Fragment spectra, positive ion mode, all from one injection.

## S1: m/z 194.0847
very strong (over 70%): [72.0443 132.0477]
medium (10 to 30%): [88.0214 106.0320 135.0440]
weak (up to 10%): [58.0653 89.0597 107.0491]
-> C7H16NO3S+; most likely C7H15NO3S as [M+H]+. No structure assigned. RT 4.1 min.
Candidates for C7H15NO3S [M+H]+, with the chance of each: 0.10 CN(C)C(=S)OCCOCCO (in silico); 0.03 CC(OCCO)SC(=O)N(C)C (in silico); 0.87 other
Peaks: 132.0477 C5H10NOS+ (C2H6O2 lost); 107.0491 C7H7O+ (H9NO2S lost); 106.0320 C3H8NOS+ (C4H8O2 lost); 89.0597 C4H9O2+ (C3H7NOS lost); 88.0214 C3H6NS+ (C4H10O3 lost); 72.0443 C3H6NO+ (C4H10O2S lost)

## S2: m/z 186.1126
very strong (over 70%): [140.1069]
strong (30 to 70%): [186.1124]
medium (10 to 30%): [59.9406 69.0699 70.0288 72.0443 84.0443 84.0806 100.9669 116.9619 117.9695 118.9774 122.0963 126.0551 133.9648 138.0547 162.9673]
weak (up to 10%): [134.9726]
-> Composition C9H16NO3+; not identified further. RT 4.1 min.
Peaks: 186.1124 C9H16NO3+ (precursor); 140.1069 C8H14NO+ (CH2O2 lost); 138.0547 C7H8NO2+ (C2H8O lost); 126.0551 C6H8NO2+ (C3H8O lost); 122.0963 C8H12N+ (CH2O2 + H2O lost); 84.0806 C5H10N+ (C4H6O3 lost); 84.0443 C4H6NO+ (C5H10O2 lost); 72.0443 C3H6NO+ (C6H10O2 lost); 70.0288 C3H4NO+ (C6H12O2 lost); 69.0699 C5H9+ (C4H7NO3 lost)

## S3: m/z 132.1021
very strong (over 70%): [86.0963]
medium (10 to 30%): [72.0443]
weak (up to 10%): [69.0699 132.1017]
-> Composition C6H14NO2+; not identified further. Possibly formed in the source. RT 4.1 min.
Peaks: 132.1017 C6H14NO2+ (precursor); 86.0963 C5H12N+ (CH2O2 lost); 72.0443 C3H6NO+ (C3H8O lost); 69.0699 C5H9+ (CH5NO2 lost)

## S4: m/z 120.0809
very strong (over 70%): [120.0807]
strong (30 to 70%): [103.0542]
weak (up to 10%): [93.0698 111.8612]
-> Composition C8H10N+; not identified further. Possibly formed in the source. RT 4.1 min.
Peaks: 120.0807 C8H10N+ (precursor); 103.0542 C8H7+ (NH3 lost); 93.0698 C7H9+ (HCN lost)

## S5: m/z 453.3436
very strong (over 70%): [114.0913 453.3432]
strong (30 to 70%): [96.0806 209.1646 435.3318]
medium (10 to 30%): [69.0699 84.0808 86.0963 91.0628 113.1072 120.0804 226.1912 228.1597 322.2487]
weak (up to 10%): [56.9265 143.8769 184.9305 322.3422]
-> Composition C24H45N4O4+; not identified further. Class: Lactams. RT 4.2 min.
Peaks: 453.3432 C24H45N4O4+ (precursor); 435.3318 C24H43N4O3+ (H2O lost); 322.2487 C18H32N3O2+ (C6H13NO2 lost); 228.1597 C12H22NO3+; 226.1912 C12H24N3O+; 209.1646 C12H21N2O+; 120.0804 C8H10N+; 114.0913 C6H12NO+; 113.1072 C6H13N2+; 96.0806 C6H10N+; 86.0963 C5H12N+; 84.0808 C5H10N+; 69.0699 C5H9+

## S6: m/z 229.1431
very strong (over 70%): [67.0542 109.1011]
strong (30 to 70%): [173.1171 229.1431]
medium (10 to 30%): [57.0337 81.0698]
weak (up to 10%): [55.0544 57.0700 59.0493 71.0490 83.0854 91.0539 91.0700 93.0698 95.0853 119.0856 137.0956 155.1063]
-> C12H21O4+; most likely C12H20O4 as [M+H]+. No structure assigned. RT 4.6 min.
Peaks: 229.1431 C12H21O4+ (precursor); 173.1171 C9H17O3+ (C3H4O lost); 155.1063 C9H15O2+ (C3H6O2 lost); 119.0856 C9H11+ (C3H10O4 lost); 109.1011 C8H13+ (C4H8O4 lost); 95.0853 C7H11+ (C5H10O4 lost); 93.0698 C7H9+ (C5H12O4 lost); 91.0539 C7H7+ (C5H14O4 lost); 83.0854 C6H11+ (C6H10O4 lost); 81.0698 C6H9+ (C6H12O4 lost); 71.0490 C4H7O+ (C8H14O3 lost); 67.0542 C5H7+ (C7H14O4 lost); 59.0493 C3H7O+ (C9H14O3 lost); 57.0337 C3H5O+ (C9H16O3 lost); 55.0544 C4H7+ (C8H14O4 lost)

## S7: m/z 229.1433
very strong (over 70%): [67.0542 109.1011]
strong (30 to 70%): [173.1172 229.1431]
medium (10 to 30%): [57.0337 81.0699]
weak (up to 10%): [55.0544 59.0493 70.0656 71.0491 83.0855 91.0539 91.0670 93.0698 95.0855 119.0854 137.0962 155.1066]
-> C12H21O4+; most likely C12H20O4 as [M+H]+. No structure assigned. RT 4.7 min.
Peaks: 229.1431 C12H21O4+ (precursor); 173.1172 C9H17O3+ (C3H4O lost); 155.1066 C9H15O2+ (C3H6O2 lost); 137.0962 C9H13O+ (C3H8O3 lost); 119.0854 C9H11+ (C3H10O4 lost); 109.1011 C8H13+ (C4H8O4 lost); 95.0855 C7H11+ (C5H10O4 lost); 91.0539 C7H7+ (C5H14O4 lost); 83.0855 C6H11+ (C6H10O4 lost); 81.0699 C6H9+ (C6H12O4 lost); 67.0542 C5H7+ (C7H14O4 lost); 59.0493 C3H7O+ (C9H14O3 lost); 57.0337 C3H5O+ (C9H16O3 lost); 55.0544 C4H7+ (C8H14O4 lost)

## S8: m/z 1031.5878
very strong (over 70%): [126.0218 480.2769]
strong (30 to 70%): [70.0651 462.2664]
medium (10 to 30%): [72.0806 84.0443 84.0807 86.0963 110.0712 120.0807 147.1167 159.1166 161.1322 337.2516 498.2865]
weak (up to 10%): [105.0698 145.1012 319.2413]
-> Composition C52H91N2O14S2+; not identified further. RT 5.0 min.
Candidates for C26H45NO7S [2M+H]+, with the chance of each: 0.30 taurohyocholic acid, CC(CCC(=O)NCCS(=O)(=O)O)C1CCC2C3C(O)C(O)C4CC(O)CCC4(C)C3CCC12C; 0.70 other
Peaks: 480.2769 C26H42NO5S+; 462.2664 C26H40NO4S+; 161.1322 C12H17+; 159.1166 C12H15+; 147.1167 C11H15+; 145.1012 C11H13+; 126.0218 C2H8NO3S+; 120.0807 C8H10N+; 105.0698 C8H9+; 86.0963 C5H12N+; 84.0807 C5H10N+; 84.0443 C4H6NO+; 72.0806 C4H10N+; 70.0651 C4H8N+

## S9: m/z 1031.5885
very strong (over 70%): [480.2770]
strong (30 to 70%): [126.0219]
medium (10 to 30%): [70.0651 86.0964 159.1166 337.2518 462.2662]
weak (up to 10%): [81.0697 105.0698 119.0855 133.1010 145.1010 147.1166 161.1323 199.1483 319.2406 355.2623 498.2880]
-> Composition C52H91N2O14S2+; not identified further. Class: Steroids and steroid derivatives. RT 5.1 min.
Candidates for C26H45NO7S [2M+H]+, with the chance of each: 0.30 taurohyocholic acid, CC(CCC(=O)NCCS(=O)(=O)O)C1CCC2C3C(O)C(O)C4CC(O)CCC4(C)C3CCC12C; 0.70 other
Peaks: 498.2880 C26H44NO6S+; 480.2770 C26H42NO5S+; 462.2662 C26H40NO4S+; 355.2623 C24H35O2+; 199.1483 C15H19+; 161.1323 C12H17+; 159.1166 C12H15+; 147.1166 C11H15+; 145.1010 C11H13+; 133.1010 C10H13+; 126.0219 C2H8NO3S+; 119.0855 C9H11+; 105.0698 C8H9+; 86.0964 C5H12N+; 81.0697 C6H9+; 70.0651 C4H8N+

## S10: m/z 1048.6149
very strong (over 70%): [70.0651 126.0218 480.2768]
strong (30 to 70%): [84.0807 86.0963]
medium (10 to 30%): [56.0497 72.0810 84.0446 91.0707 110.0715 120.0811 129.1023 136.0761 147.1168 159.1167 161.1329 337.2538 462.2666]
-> Composition C52H94N3O14S2+; not identified further. This ion alone may not settle the call. RT 5.1 min.
Peaks: 480.2768 C26H42NO5S+; 337.2538 C19H35N3S+•; 161.1329 C12H17+; 159.1167 C12H15+; 147.1168 C11H15+; 136.0761 C8H10NO+; 129.1023 C6H13N2O+; 126.0218 C2H8NO3S+; 120.0811 C8H10N+; 110.0715 C5H8N3+; 86.0963 C5H12N+; 84.0807 C5H10N+; 84.0446 C4H6NO+; 72.0810 C4H10N+; 70.0651 C4H8N+; 56.0497 C3H6N+

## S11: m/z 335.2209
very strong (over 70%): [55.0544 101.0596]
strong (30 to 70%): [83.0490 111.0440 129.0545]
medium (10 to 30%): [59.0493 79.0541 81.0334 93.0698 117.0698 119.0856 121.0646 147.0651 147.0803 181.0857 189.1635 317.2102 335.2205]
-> Composition C20H31O4+; not identified further. RT 5.1 min.
Candidates, with the chance of each: 0.25 PGI2, CCCCCC(O)C=CC1C(O)CC2OC(=CCCCC(=O)O)CC21 as [M+H-H2O]+; 0.08 6-keto-PGF1a, CCCCCC(O)C=CC1C(O)CC(O)C1CC(=O)CCCCC(=O)O as [M+H-2H2O]+; 0.67 other
Peaks: 335.2205 C20H31O4+ (precursor); 317.2102 C20H29O3+ (H2O lost); 189.1635 C14H21+ (C6H10O4 lost); 181.0857 C10H13O3+ (C10H18O lost); 147.0803 C10H11O+ (C10H20O3 lost); 147.0651 C6H11O4+ (C14H20 lost); 129.0545 C6H9O3+; 121.0646 C8H9O+; 119.0856 C9H11+; 117.0698 C9H9+; 111.0440 C6H7O2+; 101.0596 C5H9O2+; 93.0698 C7H9+; 83.0490 C5H7O+; 81.0334 C5H5O+; 79.0541 C6H7+; 59.0493 C3H7O+; 55.0544 C4H7+

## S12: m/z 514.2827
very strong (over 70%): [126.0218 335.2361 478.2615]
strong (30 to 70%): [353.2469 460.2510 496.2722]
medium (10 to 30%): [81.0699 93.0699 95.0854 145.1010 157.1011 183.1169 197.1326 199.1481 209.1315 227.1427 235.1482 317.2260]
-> Composition C26H44NO7S+; not identified further. Class: Steroids and steroid derivatives. RT 5.2 min.
Peaks: 496.2722 C26H42NO6S+ (H2O lost); 478.2615 C26H40NO5S+ (2 H2O lost); 460.2510 C26H38NO4S+ (3 H2O lost); 353.2469 C24H33O2+ (C2H11NO5S lost); 335.2361 C24H31O+ (C2H13NO6S lost); 317.2260 C24H29+ (C2H15NO7S lost); 235.1482 C18H19+; 227.1427 C16H19O+; 209.1315 C16H17+; 199.1481 C15H19+; 197.1326 C15H17+; 183.1169 C14H15+; 157.1011 C12H13+; 145.1010 C11H13+; 126.0218 C2H8NO3S+; 95.0854 C7H11+; 93.0699 C7H9+; 81.0699 C6H9+

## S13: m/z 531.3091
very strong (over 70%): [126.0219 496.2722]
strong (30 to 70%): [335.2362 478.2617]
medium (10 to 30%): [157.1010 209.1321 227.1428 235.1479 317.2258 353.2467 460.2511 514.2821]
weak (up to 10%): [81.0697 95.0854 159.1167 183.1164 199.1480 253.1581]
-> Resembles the [M+NH4]+ spectrum of a known compound (CC(CCC(=O)O)C1CCC2C3C(O)CC4CC(NCCS(=O)(=O)O)CCC4(C)C3CC(O)C12C, m/z 533.3255); the precursor differs by -H2. 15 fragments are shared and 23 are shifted. Formula C26H43NO7S, [M+NH4]+. Most simply two fewer hydrogens (one more ring or double bond), position undetermined. Treat the relationship as a lead only. RT 5.2 min.
Peaks: 514.2821 C26H44NO7S+ (NH3 lost); 496.2722 C26H42NO6S+ (H2O + NH3 lost); 478.2617 C26H40NO5S+ (2 H2O + NH3 lost); 460.2511 C26H38NO4S+ (H9NO3 lost); 227.1428 C16H19O+; 199.1480 C15H19+; 183.1164 C14H15+; 159.1167 C12H15+; 157.1010 C12H13+; 126.0219 C2H8NO3S+; 95.0854 C7H11+; 81.0697 C6H9+

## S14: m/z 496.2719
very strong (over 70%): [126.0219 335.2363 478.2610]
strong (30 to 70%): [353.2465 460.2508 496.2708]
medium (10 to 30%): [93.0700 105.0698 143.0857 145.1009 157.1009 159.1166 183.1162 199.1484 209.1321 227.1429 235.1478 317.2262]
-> Composition C26H42NO6S+; not identified further. RT 5.3 min.
Peaks: 496.2708 C26H42NO6S+ (precursor); 478.2610 C26H40NO5S+ (H2O lost); 460.2508 C26H38NO4S+ (2 H2O lost); 353.2465 C24H33O2+ (C2H9NO4S lost); 335.2363 C24H31O+ (C2H11NO5S lost); 317.2262 C24H29+ (C2H13NO6S lost); 235.1478 C18H19+; 227.1429 C16H19O+; 209.1321 C16H17+; 199.1484 C15H19+; 183.1162 C14H15+; 159.1166 C12H15+; 157.1009 C12H13+; 145.1009 C11H13+; 143.0857 C11H11+; 126.0219 C2H8NO3S+; 105.0698 C8H9+; 93.0700 C7H9+

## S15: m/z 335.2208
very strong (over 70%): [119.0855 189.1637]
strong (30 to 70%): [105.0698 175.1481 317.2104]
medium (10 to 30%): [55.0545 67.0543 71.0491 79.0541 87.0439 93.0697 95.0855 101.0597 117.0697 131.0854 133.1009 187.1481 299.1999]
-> Composition C20H31O4+; not identified further. RT 5.3 min.
Peaks: 317.2104 C20H29O3+ (H2O lost); 299.1999 C20H27O2+ (2 H2O lost); 189.1637 C14H21+ (C6H10O4 lost); 187.1481 C14H19+ (C6H12O4 lost); 175.1481 C13H19+ (C7H12O4 lost); 133.1009 C10H13+; 131.0854 C10H11+; 119.0855 C9H11+; 117.0697 C9H9+; 105.0698 C8H9+; 101.0597 C5H9O2+; 95.0855 C7H11+; 93.0697 C7H9+; 87.0439 C4H7O2+; 79.0541 C6H7+; 71.0491 C4H7O+; 67.0543 C5H7+; 55.0545 C4H7+

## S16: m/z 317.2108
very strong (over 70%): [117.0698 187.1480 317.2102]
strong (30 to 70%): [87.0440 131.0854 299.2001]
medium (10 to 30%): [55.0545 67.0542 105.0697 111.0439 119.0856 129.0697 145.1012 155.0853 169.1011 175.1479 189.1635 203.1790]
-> Composition C20H29O3+; not identified further. RT 5.3 min.
Peaks: 317.2102 C20H29O3+ (precursor); 299.2001 C20H27O2+ (H2O lost); 203.1790 C15H23+ (C5H6O3 lost); 189.1635 C14H21+ (C6H8O3 lost); 187.1480 C14H19+ (C6H10O3 lost); 175.1479 C13H19+ (C7H10O3 lost); 169.1011 C13H13+ (C7H16O3 lost); 155.0853 C12H11+ (C8H18O3 lost); 145.1012 C11H13+ (C9H16O3 lost); 131.0854 C10H11+ (C10H18O3 lost); 129.0697 C10H9+ (C10H20O3 lost); 119.0856 C9H11+ (C11H18O3 lost); 117.0698 C9H9+; 111.0439 C6H7O2+; 105.0697 C8H9+; 87.0440 C4H7O2+; 67.0542 C5H7+; 55.0545 C4H7+

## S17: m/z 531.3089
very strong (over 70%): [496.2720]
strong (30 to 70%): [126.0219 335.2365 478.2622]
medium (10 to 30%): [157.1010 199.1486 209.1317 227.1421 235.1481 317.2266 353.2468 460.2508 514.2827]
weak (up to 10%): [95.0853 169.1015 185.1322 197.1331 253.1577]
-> Level 3: related to the [M+NH4]+ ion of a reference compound, CC(CCC(=O)O)C1CCC2C3C(O)CC4CC(NCCS(=O)(=O)O)CCC4(C)C3CC(O)C12C, with -H2 (-2.0157 Da). 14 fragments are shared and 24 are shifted. Formula C26H43NO7S, [M+NH4]+. Probably two fewer hydrogens (one more ring or double bond); the site is not known. The link is tentative. RT 5.3 min.
Peaks: 514.2827 C26H44NO7S+ (NH3 lost); 496.2720 C26H42NO6S+ (H2O + NH3 lost); 478.2622 C26H40NO5S+ (2 H2O + NH3 lost); 460.2508 C26H38NO4S+ (H9NO3 lost); 317.2266 C24H29+; 227.1421 C16H19O+; 199.1486 C15H19+; 197.1331 C15H17+; 185.1322 C14H17+; 169.1015 C13H13+; 157.1010 C12H13+; 126.0219 C2H8NO3S+; 95.0853 C7H11+

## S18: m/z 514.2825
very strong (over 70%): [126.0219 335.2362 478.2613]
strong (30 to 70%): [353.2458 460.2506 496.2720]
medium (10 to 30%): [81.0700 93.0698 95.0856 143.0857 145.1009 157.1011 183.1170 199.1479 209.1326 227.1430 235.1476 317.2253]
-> Composition C26H44NO7S+; not identified further. Class: Steroids and steroid derivatives. RT 5.3 min.
Peaks: 496.2720 C26H42NO6S+ (H2O lost); 478.2613 C26H40NO5S+ (2 H2O lost); 460.2506 C26H38NO4S+ (3 H2O lost); 353.2458 C24H33O2+ (C2H11NO5S lost); 335.2362 C24H31O+ (C2H13NO6S lost); 317.2253 C24H29+ (C2H15NO7S lost); 235.1476 C18H19+; 227.1430 C16H19O+; 209.1326 C16H17+; 199.1479 C15H19+; 183.1170 C14H15+; 157.1011 C12H13+; 145.1009 C11H13+; 143.0857 C11H11+; 126.0219 C2H8NO3S+; 95.0856 C7H11+; 93.0698 C7H9+; 81.0700 C6H9+

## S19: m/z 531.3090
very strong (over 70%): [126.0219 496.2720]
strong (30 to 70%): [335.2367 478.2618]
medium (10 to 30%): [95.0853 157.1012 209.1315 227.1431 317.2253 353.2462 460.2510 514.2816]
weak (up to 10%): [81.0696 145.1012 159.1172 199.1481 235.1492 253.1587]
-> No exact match. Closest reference: a known compound, CC(CCC(=O)O)C1CCC2C3C(O)CC4CC(NCCS(=O)(=O)O)CCC4(C)C3CC(O)C12C ([M+NH4]+ 533.3255), shifted by -2.0157 (-H2). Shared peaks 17, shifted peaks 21. Formula C26H43NO7S, [M+NH4]+. Suggests two fewer hydrogens (one more ring or double bond). The formula is firmer than the structure. RT 5.3 min.
Peaks: 514.2816 C26H44NO7S+ (NH3 lost); 496.2720 C26H42NO6S+ (H2O + NH3 lost); 478.2618 C26H40NO5S+ (2 H2O + NH3 lost); 460.2510 C26H38NO4S+ (H9NO3 lost); 227.1431 C16H19O+; 199.1481 C15H19+; 159.1172 C12H15+; 157.1012 C12H13+; 145.1012 C11H13+; 126.0219 C2H8NO3S+; 95.0853 C7H11+; 81.0696 C6H9+

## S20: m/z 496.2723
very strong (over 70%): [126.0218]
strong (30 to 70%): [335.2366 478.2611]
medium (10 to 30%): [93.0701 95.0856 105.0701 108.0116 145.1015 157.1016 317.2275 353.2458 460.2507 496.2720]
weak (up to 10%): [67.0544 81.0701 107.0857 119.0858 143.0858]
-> Composition C26H42NO6S+; not identified further. Class: Steroids and steroid derivatives. RT 5.4 min.
Peaks: 496.2720 C26H42NO6S+ (precursor); 478.2611 C26H40NO5S+ (H2O lost); 460.2507 C26H38NO4S+ (2 H2O lost); 353.2458 C24H33O2+ (C2H9NO4S lost); 335.2366 C24H31O+ (C2H11NO5S lost); 157.1016 C12H13+; 145.1015 C11H13+; 143.0858 C11H11+; 126.0218 C2H8NO3S+; 119.0858 C9H11+; 108.0116 C2H6NO2S+; 107.0857 C8H11+; 105.0701 C8H9+; 95.0856 C7H11+; 93.0701 C7H9+; 81.0701 C6H9+; 67.0544 C5H7+

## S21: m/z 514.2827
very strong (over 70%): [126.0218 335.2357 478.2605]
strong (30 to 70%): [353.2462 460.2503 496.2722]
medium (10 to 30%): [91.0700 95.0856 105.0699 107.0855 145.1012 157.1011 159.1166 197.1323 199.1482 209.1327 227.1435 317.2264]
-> Composition C26H44NO7S+; not identified further. Class: Steroids and steroid derivatives. RT 5.4 min.
Peaks: 496.2722 C26H42NO6S+ (H2O lost); 478.2605 C26H40NO5S+ (2 H2O lost); 460.2503 C26H38NO4S+ (3 H2O lost); 353.2462 C24H33O2+ (C2H11NO5S lost); 335.2357 C24H31O+ (C2H13NO6S lost); 317.2264 C24H29+ (C2H15NO7S lost); 227.1435 C16H19O+; 209.1327 C16H17+; 199.1482 C15H19+; 197.1323 C15H17+; 159.1166 C12H15+; 157.1011 C12H13+; 145.1012 C11H13+; 126.0218 C2H8NO3S+; 107.0855 C8H11+; 105.0699 C8H9+; 95.0856 C7H11+

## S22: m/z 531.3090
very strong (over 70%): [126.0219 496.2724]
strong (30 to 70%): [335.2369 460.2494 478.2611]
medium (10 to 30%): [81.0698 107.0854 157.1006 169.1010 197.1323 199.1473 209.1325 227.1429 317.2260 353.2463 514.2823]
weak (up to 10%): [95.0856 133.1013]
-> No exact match. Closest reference: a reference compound, CC(CCC(=O)O)C1CCC2C3C(O)CC4CC(NCCS(=O)(=O)O)CCC4(C)C3CC(O)C12C ([M+NH4]+ 533.3255), shifted by -2.0157 (-H2). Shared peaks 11, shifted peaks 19. That gives C26H43NO7S ([M+NH4]+). Likely change: two fewer hydrogens (one more ring or double bond). Treat the relationship as a lead only. RT 5.4 min.
Peaks: 514.2823 C26H44NO7S+ (NH3 lost); 496.2724 C26H42NO6S+ (H2O + NH3 lost); 478.2611 C26H40NO5S+ (2 H2O + NH3 lost); 460.2494 C26H38NO4S+ (H9NO3 lost); 227.1429 C16H19O+; 199.1473 C15H19+; 197.1323 C15H17+; 169.1010 C13H13+; 157.1006 C12H13+; 133.1013 C10H13+; 126.0219 C2H8NO3S+; 107.0854 C8H11+; 95.0856 C7H11+; 81.0698 C6H9+

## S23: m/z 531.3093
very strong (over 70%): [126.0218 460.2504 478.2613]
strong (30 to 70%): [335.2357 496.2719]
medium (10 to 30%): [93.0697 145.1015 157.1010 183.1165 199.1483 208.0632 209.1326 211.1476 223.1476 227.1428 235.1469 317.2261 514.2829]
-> C26H47N2O7S+; most likely C26H43NO7S as [M+NH4]+. No structure assigned. Class: Steroids and steroid derivatives. RT 5.5 min.
Candidates for C26H43NO7S [M+NH4]+, with the chance of each: 0.17 7-oxo-taurodeoxycholate, CC(CCC(=O)NCCS(=O)(=O)O)C1CCC2C3C(=O)CC4CC(O)CCC4(C)C3CC(O)C12C; 0.09 CC(CCC(=O)NCCS(=O)(=O)O)C1CCC2C3C(=O)C(O)C4CC(O)CCC4(C)C3CCC12C (in silico); 0.74 other
Peaks: 514.2829 C26H44NO7S+ (NH3 lost); 496.2719 C26H42NO6S+ (H2O + NH3 lost); 478.2613 C26H40NO5S+ (2 H2O + NH3 lost); 460.2504 C26H38NO4S+ (H9NO3 lost); 227.1428 C16H19O+; 211.1476 C16H19+; 208.0632 C7H14NO4S+; 199.1483 C15H19+; 183.1165 C14H15+; 157.1010 C12H13+; 145.1015 C11H13+; 126.0218 C2H8NO3S+; 93.0697 C7H9+

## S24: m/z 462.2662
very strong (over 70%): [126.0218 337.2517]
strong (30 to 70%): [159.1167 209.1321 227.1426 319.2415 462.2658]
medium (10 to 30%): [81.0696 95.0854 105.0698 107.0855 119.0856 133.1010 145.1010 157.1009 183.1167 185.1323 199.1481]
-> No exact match. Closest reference: (((7a,12b)-7,12-dihydroxy-24-oxocholan-24-yl)amino)ethanesulfonic acid, CC(CCC(=O)NCCS(=O)(=O)O)C1CCC2C3C(O)CC4CCCCC4(C)C3CC(O)C12C ([M+H-2H2O]+ 464.2829), shifted by -2.0157 (-H2). (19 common, 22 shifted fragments) That gives C26H40NO4S+. The formula is firmer than the structure. RT 5.5 min.
Peaks: 462.2658 C26H40NO4S+ (precursor); 337.2517 C24H33O+ (C2H7NO3S lost); 319.2415 C24H31+ (C2H9NO4S lost); 227.1426 C16H19O+; 209.1321 C16H17+; 199.1481 C15H19+; 185.1323 C14H17+; 183.1167 C14H15+; 159.1167 C12H15+; 157.1009 C12H13+; 145.1010 C11H13+; 133.1010 C10H13+; 126.0218 C2H8NO3S+; 119.0856 C9H11+; 107.0855 C8H11+; 105.0698 C8H9+; 95.0854 C7H11+; 81.0696 C6H9+

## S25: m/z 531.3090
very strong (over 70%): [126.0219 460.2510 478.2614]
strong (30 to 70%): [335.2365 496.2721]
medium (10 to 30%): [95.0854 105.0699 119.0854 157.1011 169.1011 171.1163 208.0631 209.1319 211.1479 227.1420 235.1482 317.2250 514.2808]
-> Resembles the [M+NH4]+ spectrum of a known compound (CC(CCC(=O)O)C1CCC2C3C(O)CC4CC(NCCS(=O)(=O)O)CCC4(C)C3CC(O)C12C, m/z 533.3255); the precursor differs by -H2. (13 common, 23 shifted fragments) That gives C26H43NO7S ([M+NH4]+). Most simply two fewer hydrogens (one more ring or double bond), position undetermined. Treat the relationship as a lead only. RT 5.6 min.
Peaks: 514.2808 C26H44NO7S+ (NH3 lost); 496.2721 C26H42NO6S+ (H2O + NH3 lost); 478.2614 C26H40NO5S+ (2 H2O + NH3 lost); 460.2510 C26H38NO4S+ (H9NO3 lost); 235.1482 C18H19+; 227.1420 C16H19O+; 211.1479 C16H19+; 171.1163 C13H15+; 169.1011 C13H13+; 157.1011 C12H13+; 126.0219 C2H8NO3S+; 119.0854 C9H11+; 105.0699 C8H9+; 95.0854 C7H11+

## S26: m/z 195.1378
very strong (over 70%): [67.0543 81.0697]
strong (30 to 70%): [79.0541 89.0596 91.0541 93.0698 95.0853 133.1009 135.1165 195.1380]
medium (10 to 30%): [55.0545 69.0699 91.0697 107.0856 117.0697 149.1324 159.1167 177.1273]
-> Composition C12H19O2+; not identified further. RT 5.6 min.
Peaks: 195.1380 C12H19O2+ (precursor); 177.1273 C12H17O+ (H2O lost); 159.1167 C12H15+ (2 H2O lost); 149.1324 C11H17+ (CH2O2 lost); 135.1165 C10H15+ (C2H4O2 lost); 133.1009 C10H13+ (C2H6O2 lost); 117.0697 C9H9+ (C3H10O2 lost); 107.0856 C8H11+ (C4H8O2 lost); 95.0853 C7H11+ (C5H8O2 lost); 93.0698 C7H9+ (C5H10O2 lost); 91.0541 C7H7+ (C5H12O2 lost); 81.0697 C6H9+ (C6H10O2 lost); 79.0541 C6H7+ (C6H12O2 lost); 69.0699 C5H9+ (C7H10O2 lost); 67.0543 C5H7+ (C7H12O2 lost); 55.0545 C4H7+ (C8H12O2 lost)

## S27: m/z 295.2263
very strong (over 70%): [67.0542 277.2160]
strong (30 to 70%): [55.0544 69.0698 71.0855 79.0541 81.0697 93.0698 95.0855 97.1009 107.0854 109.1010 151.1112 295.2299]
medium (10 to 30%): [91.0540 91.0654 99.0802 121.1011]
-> Composition C18H31O3+; not identified further. RT 5.6 min.
Peaks: 295.2299 C18H31O3+ (precursor); 277.2160 C18H29O2+ (H2O lost); 151.1112 C10H15O+ (C8H16O2 lost); 121.1011 C9H13+ (C9H18O3 lost); 109.1010 C8H13+ (C10H18O3 lost); 107.0854 C8H11+ (C10H20O3 lost); 99.0802 C6H11O+ (C12H20O2 lost); 97.1009 C7H13+ (C11H18O3 lost); 95.0855 C7H11+; 93.0698 C7H9+; 91.0540 C7H7+; 81.0697 C6H9+; 79.0541 C6H7+; 71.0855 C5H11+; 69.0698 C5H9+; 67.0542 C5H7+; 55.0544 C4H7+

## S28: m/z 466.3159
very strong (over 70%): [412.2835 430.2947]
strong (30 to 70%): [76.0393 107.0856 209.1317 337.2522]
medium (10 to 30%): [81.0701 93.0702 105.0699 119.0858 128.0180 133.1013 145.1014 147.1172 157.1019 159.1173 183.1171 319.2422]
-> Putatively glycocholic acid (C26H43NO6, [M+H]+): CC(CCC(=O)NCC(=O)O)C1CCC2C3C(O)CC4CC(O)CCC4(C)C3CC(O)C12C. Compound class: Steroids and steroid derivatives. RT 5.6 min.
Peaks: 430.2947 C26H40NO4+ (2 H2O lost); 412.2835 C26H38NO3+ (3 H2O lost); 337.2522 C24H33O+ (C2H11NO5 lost); 319.2422 C24H31+ (C2H13NO6 lost); 209.1317 C16H17+; 183.1171 C14H15+; 159.1173 C12H15+; 157.1019 C12H13+; 147.1172 C11H15+; 145.1014 C11H13+; 133.1013 C10H13+; 119.0858 C9H11+; 107.0856 C8H11+; 105.0699 C8H9+; 93.0702 C7H9+; 81.0701 C6H9+; 76.0393 C2H6NO2+

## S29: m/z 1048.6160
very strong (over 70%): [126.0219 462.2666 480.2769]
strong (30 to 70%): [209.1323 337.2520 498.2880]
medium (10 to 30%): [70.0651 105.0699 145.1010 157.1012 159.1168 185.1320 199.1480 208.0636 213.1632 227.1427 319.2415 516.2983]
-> Composition C52H94N3O14S2+; not identified further. This ion alone may not settle the call. RT 5.7 min.
Peaks: 516.2983 C26H46NO7S+; 480.2769 C26H42NO5S+; 227.1427 C16H19O+; 213.1632 C16H21+; 208.0636 C7H14NO4S+; 199.1480 C15H19+; 185.1320 C14H17+; 159.1168 C12H15+; 157.1012 C12H13+; 145.1010 C11H13+; 126.0219 C2H8NO3S+; 105.0699 C8H9+; 70.0651 C4H8N+

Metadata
Organism: Mus musculus
Mass spectrometer: Q Exactive
Extract: 70% methanol
Material: ileum
Project: BAAT knockout mouse metabolome
Accession: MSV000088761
